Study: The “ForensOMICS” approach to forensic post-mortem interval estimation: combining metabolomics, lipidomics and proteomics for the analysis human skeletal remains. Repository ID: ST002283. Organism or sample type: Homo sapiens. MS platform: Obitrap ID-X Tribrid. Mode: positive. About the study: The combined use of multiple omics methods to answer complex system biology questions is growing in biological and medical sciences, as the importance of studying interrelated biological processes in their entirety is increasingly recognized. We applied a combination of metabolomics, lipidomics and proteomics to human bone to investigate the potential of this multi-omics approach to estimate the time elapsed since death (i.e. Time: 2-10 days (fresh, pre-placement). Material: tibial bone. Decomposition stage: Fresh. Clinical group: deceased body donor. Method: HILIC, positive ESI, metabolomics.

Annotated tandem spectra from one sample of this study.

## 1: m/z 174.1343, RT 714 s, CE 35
strong (>30%): 70.065 [C4H8N+]
medium (5-30%): 60.055 97.076 [C5H9N2+ (loss of CH7N3O)] 98.060 112.086 [C5H10N3+ (loss of CH6N2O)] 115.086 [C5H11N2O+ (loss of CH5N3)] 157.107 [C6H13N4O+ (loss of NH3)] 174.134 [C6H16N5O+ precursor]
weak (<5%): 71.943 128.015 140.968
Assignment: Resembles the [M+H]+ spectrum of Arginine (N=C(N)NCCCC(N)C(=O)O, m/z 175.1190); the precursor differs by +HN -O. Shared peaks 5, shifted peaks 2. Likely C6H15N5O, observed as [M+H]+. The scaffold is a hypothesis.

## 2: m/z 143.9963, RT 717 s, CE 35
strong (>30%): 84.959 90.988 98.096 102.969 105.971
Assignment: No annotation.

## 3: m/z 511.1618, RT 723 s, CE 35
strong (>30%): 365.105 [C14H21O11+] 511.162 [C18H32NaO15+ precursor]
medium (5-30%): 183.144 221.861 290.809
Assignment: Composition C18H32NaO15+; not identified further. Class: Organooxygen compounds.
Chance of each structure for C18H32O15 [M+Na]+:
  CC1OC(OC2C(CO)OC(OCC3OC(O)C(O)C(O)C3O)C(O)C2O)C(O)C(O)C1O 0.08
  beta-Fucp-(1->4)-[beta-Glcp-(1->3)]-Galp, CC1OC(OC2C(CO)OC(O)C(O)C2OC2OC(CO)C(O)C(O)C2O)C(O)C(O)C1O 0.04
  Glycan 3-Fucosyllactose, CC1OC(OC2C(O)C(O)OC(CO)C2OC2OC(CO)C(O)C(O)C2O)C(O)C(O)C1O 0.04
  CC1OC(OC2C(O)C(CO)OC(O)C2OC2OC(CO)C(O)C(O)C2O)C(O)C(O)C1O 0.04
  alpha-Fucp-(1->3)-Galp-(1->6)-Galp, CC1OC(OC2C(O)C(CO)OC(OCC3OC(O)C(O)C(O)C3O)C2O)C(O)C(O)C1O 0.03
  not listed 0.77

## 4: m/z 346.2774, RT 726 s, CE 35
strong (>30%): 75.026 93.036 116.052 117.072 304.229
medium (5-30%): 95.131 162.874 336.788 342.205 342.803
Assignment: Unassigned.

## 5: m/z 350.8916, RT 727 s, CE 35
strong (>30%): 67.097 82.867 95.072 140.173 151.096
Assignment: Unassigned.

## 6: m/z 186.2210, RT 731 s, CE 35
strong (>30%): 57.070 [C4H9+] 92.991 147.821 186.221 [C12H28N+ precursor]
Assignment: Composition C12H28N+; not identified further. Class: Organonitrogen compounds.

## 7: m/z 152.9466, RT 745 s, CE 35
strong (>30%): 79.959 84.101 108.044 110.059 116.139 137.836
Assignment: No confident match or formula.

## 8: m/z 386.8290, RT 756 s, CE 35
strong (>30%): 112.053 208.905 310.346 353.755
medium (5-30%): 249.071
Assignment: Not annotated.

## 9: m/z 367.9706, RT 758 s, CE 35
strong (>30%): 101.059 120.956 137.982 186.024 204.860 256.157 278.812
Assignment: Unknown.

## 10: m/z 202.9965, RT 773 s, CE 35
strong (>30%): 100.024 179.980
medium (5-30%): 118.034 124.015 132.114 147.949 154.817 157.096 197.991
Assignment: Unassigned.

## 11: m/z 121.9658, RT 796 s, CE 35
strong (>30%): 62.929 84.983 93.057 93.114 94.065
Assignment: Not annotated.

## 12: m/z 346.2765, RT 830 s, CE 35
strong (>30%): 75.026 [C3H7S+] 93.036 [C3H9OS+] 117.072 [C6H13S+] 304.229 [C16H34NO2S+ (loss of C3H6)]
medium (5-30%): 101.132 [C7H17+] 286.218 [C16H32NOS+ (loss of C3H8O)]
Assignment: Level 4: C19H39NO2S | [M+H]+.
